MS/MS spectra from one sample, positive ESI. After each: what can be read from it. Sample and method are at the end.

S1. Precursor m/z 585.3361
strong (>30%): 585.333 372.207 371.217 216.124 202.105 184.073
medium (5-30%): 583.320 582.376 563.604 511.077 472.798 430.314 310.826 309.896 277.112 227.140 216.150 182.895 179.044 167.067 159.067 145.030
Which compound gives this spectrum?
No annotation. It comes off at 4.6 min.

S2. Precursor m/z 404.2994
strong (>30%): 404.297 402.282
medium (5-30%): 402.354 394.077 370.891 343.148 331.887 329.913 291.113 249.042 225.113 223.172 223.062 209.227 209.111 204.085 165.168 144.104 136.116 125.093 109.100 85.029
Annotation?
Fragments are those of a acylcarnitine. Mass fits CAR 14:0;O2, C21H41NO6, as [M+H]+. The places of the oxygens and of any double bond are not determined. It comes off at 3.8 min.

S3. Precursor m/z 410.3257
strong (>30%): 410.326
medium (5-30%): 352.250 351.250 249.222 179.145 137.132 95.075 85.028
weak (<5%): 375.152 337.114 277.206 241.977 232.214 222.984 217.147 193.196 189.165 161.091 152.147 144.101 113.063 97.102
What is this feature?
Fragment formulas: 352.250 C20H34NO4+, 351.250 C21H35O4+, 137.132 C10H17+, 85.028 C4H5O2+. Fragments are those of a acylcarnitine. Mass fits CAR 17:2, C24H43NO4, as [M+H]+. Double-bond position and branching are not determined. It comes off at 5.8 min.

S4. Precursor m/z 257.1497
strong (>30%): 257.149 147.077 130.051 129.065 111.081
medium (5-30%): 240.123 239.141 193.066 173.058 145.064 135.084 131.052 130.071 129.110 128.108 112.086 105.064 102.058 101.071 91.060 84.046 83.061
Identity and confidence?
C12H21N2O4+; most likely C12H20N2O4 as [M+H]+. No structure assigned. Likely class: Carboxylic acids and derivatives. Estimated probability 0.92. It comes off at 2.0 min.
Chance of each structure for C12H20N2O4 [M+H]+: N(2)-[(2E)-3-methylhex-2-enoyl]-glutamine, CCCC(C)=CC(=O)NC(CCC(N)=O)C(=O)O 30%; 5-amino-2-(hept-2-enoylamino)-5-oxopentanoic acid, CCCCC=CC(=O)NC(CCC(N)=O)C(=O)O (in silico) 3%; not listed 67%

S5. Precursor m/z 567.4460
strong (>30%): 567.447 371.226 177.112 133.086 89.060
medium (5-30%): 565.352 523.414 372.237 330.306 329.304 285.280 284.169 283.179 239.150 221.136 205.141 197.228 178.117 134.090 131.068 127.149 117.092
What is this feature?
C30H63O9+; most likely C30H62O9 as [M+H]+. No structure assigned. Likely class: Organooxygen compounds. Estimated probability 0.92. It comes off at 7.3 min.
Chance of each structure for C30H62O9 [M+H]+: CCCCCCCCCCCCCCOCCOCCOCCOCCOCCOCCOCCOCCO 49%; not listed 51%

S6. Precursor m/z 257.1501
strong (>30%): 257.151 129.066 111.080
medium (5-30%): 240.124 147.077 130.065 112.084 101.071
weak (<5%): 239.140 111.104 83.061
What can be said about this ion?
The ion is C12H21N2O4+. Likely class: Carboxylic acids and derivatives. Estimated probability 1.00. It comes off at 2.8 min.

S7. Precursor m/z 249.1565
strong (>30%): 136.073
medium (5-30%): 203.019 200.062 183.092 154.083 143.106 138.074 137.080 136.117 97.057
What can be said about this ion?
Main product ions: 154.083 C6H13NNaO2+, 143.106 C8H15O2+, 136.073 C6H11NNaO+. The ion is C12H22N2NaO2+. Estimated probability 0.98. It comes off at 1.4 min.

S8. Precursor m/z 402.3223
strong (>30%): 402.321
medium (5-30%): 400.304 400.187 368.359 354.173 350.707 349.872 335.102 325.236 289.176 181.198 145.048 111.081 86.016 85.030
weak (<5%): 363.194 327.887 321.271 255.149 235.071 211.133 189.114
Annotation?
Level 3: CAR 15:0;O | C22H43NO5 | [M+H]+. It comes off at 5.1 min.

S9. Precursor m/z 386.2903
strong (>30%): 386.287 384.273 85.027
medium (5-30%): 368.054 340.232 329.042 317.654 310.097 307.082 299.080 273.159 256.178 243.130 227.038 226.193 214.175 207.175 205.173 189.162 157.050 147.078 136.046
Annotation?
Level 3: CAR 14:1;O | C21H39NO5 | [M+H]+. It comes off at 4.2 min.

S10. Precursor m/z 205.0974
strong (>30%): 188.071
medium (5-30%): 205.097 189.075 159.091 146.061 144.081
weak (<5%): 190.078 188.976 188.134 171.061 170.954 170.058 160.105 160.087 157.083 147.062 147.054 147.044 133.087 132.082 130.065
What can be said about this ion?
Neutral losses: H3N (ammonia) to 188.071, CH2O2 (formic acid (or H2O + CO)) to 159.091. Characteristic ions: 159.091 tryptophan immonium. Tentative: Tryptophan (C11H12N2O2, [M+H]+), C(c1c[nH]c2ccccc12)C(N)C(=O)O, or a close isomer. Could also be O=C(O)CNCc1c[nH]c2ccccc12. Compound class: Organoheterocyclic compounds / Indoles and derivatives. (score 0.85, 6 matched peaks). It comes off at 1.1 min.

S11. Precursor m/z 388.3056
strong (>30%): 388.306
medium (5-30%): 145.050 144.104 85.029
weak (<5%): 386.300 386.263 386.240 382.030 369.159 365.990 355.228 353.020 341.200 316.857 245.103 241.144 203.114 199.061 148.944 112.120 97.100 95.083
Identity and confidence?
Assigned ions: 145.050 C6H9O4+, 144.104 C7H14NO2+. acylcarnitine; CAR 14:0;O; C21H41NO5; [M+H]+. Only the carbons, unsaturation and extra oxygens of the chain are known. It comes off at 4.9 min.

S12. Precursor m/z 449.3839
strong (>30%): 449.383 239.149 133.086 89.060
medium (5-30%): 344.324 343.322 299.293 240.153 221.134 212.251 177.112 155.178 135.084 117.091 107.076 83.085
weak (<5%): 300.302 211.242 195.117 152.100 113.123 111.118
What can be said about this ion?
The ion is C25H53O6+. Estimated probability 0.99. It comes off at 7.7 min.

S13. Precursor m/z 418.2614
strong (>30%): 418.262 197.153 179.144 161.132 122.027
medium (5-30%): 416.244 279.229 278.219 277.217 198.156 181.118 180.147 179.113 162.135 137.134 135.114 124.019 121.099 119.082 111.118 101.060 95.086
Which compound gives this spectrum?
C21H40NO5S+; most likely C21H39NO5S as [M+H]+. No structure assigned. Estimated probability 0.90. It comes off at 4.2 min.

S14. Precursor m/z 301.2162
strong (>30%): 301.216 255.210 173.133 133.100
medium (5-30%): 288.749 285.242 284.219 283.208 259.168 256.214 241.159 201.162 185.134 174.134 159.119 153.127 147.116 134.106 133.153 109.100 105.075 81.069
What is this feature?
The ion is C20H29O2+. Likely class: Prenol lipids. Estimated probability 1.00. It comes off at 6.5 min.

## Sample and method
Species: Homo sapiens
MS platform: maXis
Sample: method: reverse phase C18, positive ESI, Maxis Impact II; material: skin swab, armpit; time: Week 7; clinical group: healthy
Data set: Lululemon clothes study
MassIVE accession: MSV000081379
